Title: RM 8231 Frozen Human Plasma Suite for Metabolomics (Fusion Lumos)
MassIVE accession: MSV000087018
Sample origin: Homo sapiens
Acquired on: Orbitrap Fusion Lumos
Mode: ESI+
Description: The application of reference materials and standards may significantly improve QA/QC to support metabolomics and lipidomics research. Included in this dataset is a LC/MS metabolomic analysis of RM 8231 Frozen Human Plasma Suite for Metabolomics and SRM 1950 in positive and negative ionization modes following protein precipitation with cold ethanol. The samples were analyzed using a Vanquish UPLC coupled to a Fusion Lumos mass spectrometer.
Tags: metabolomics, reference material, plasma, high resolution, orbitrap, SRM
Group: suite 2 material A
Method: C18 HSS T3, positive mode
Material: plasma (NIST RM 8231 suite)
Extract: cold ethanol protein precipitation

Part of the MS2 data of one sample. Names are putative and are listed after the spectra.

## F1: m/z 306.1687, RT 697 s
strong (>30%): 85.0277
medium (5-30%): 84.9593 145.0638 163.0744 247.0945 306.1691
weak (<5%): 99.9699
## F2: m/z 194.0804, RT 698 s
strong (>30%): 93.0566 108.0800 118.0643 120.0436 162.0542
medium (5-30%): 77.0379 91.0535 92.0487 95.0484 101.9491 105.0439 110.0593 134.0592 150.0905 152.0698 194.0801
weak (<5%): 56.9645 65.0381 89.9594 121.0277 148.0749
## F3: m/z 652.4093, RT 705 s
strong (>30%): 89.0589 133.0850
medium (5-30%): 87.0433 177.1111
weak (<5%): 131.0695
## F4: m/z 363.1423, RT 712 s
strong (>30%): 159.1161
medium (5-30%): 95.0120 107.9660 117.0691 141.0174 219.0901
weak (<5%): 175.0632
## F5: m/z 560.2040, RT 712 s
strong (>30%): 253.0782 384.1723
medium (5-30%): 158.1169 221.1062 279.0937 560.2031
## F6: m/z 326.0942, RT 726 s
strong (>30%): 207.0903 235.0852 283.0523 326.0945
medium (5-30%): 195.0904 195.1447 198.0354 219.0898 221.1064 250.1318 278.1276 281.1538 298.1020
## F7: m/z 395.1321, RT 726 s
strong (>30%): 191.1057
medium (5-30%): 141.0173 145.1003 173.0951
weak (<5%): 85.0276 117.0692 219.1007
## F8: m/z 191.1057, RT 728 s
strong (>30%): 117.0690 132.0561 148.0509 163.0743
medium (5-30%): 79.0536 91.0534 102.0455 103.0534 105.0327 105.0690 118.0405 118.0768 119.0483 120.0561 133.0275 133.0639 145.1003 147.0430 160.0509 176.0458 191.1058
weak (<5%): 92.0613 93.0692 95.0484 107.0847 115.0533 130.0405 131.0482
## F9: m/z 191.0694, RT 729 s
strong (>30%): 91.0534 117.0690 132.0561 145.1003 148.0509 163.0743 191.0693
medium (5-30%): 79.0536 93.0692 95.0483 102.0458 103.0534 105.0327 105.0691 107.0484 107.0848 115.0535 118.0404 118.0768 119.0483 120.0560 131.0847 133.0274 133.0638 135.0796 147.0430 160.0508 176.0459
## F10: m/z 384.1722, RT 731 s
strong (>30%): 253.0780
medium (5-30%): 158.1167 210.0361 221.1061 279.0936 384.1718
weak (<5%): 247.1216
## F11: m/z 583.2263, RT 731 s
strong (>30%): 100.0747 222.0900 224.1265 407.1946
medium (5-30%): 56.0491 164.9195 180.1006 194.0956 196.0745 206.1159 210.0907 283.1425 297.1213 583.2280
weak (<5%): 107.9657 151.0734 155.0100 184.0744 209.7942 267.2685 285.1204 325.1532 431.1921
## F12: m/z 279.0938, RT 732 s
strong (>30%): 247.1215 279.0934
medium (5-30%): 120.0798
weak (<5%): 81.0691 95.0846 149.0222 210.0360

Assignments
F1 (306.1687): Composition C17H24NO4+; not identified further.
F2 (194.0804): Composition C10H12NO3+; not identified further. Likely class: Benzene and substituted derivatives.
F3 (652.4093): Formula C28H58O15, ion [M+NH4]+. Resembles HO-PEG14-OH (OCCOCCOCCOCCOCCOCCOCCOCCOCCOCCOCCOCCOCCOCCO) but not peak for peak; possibly an isomer.
F4 (363.1423): Composition C19H23O7+; not identified further.
F5 (560.2040): Ion C27H34N3O8S+, likely [M+H]+ of C27H33N3O8S; structure open. Likely class: Benzothiazepines.
Chance of each structure for C27H33N3O8S [M+H]+: O=C(O)C1OC(OCCOCCN2CCN(C3=Nc4ccccc4Sc4ccccc43)CC2)C(O)C(O)C1O (in silico): 0.22 | O=COC1OC(OCCOCCN2CCN(C3=Nc4ccccc4Sc4ccccc43)CC2)C(O)C(O)C1O: 0.03 | other: 0.75
F6 (326.0942): Tentative composition C17H16N3O2S+.
F7 (395.1321): Composition C19H23O9+; not identified further.
F8 (191.1057): Composition C12H15O2+; not identified further.
F9 (191.0694): Composition C11H11O3+; not identified further.
F10 (384.1722): Fragment formulas: 279.0936 C17H15N2S+, 253.0780 C15H13N2S+, 221.1061 C15H13N2+. [M+H]+ of Quetiapine (C21H25N3O2S); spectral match. OCCOCCN1CCN(C2=Nc3ccccc3Sc3ccccc32)CC1. (Organoheterocyclic compounds > Benzothiazepines)
F11 (583.2263): Ion C30H35N2O10+, likely [M+H]+ of C30H34N2O10; structure open.
Chance of each structure for C30H34N2O10 [M+H]+: COc1ccccc1OCCNCC(COc1cccc2[nH]c3ccccc3c12)OC1OC(C(=O)O)C(O)C(O)C1O: 0.30 | COc1ccccc1OCCN(CC(O)COc1cccc2[nH]c3ccccc3c12)C1OC(C(=O)O)C(O)C(O)C1O: 0.24 | COc1ccccc1OCCNCC(O)COc1cccc2c1c1ccccc1n2C1OC(C(=O)O)C(O)C(O)C1O (in silico): 0.04 | COc1ccccc1OCCNCC(COC1OC(C(=O)O)C(O)C(O)C1O)Oc1cccc2[nH]c3ccccc3c12: 0.03 | other: 0.39
F12 (279.0938): Composition C17H15N2S+; not identified further. Another ion of the same compound would help confirm this.
